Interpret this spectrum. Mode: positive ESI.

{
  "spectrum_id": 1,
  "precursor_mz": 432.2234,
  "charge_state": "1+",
  "peak_list": [[81.070, 149, "C6H9+"], [91.054, 102, "C7H7+"], [95.086, 140, "C7H11+"], [99.044, 154, "C5H7O2+"], [105.070, 271, "C8H9+"], [107.049, 124, "C7H7O+"], [107.086, 175, "C8H11+"], [109.101, 103, "C8H13+"], [119.049, 408, "C8H7O+"], [119.086, 106, "C9H11+"], [121.101, 102, "C9H13+"], [123.081, 104, "C8H11O+"], [133.065, 999, "C9H9O+"], [151.075, 127, "C9H11O2+"], [161.060, 444, "C10H9O2+"], [165.092, 180, "C10H13O2+"], [193.086, 757, "C11H13O3+"], [225.111, 106], [283.209, 162], [289.256, 188], [290.259, 386], [291.263, 623]]
}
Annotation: Composition C20H34NO9+; not identified further. Confidence 0.97. RT 9.6 min.

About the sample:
Source given for the study: environmental samples
Acquired on: Q Exactive
Study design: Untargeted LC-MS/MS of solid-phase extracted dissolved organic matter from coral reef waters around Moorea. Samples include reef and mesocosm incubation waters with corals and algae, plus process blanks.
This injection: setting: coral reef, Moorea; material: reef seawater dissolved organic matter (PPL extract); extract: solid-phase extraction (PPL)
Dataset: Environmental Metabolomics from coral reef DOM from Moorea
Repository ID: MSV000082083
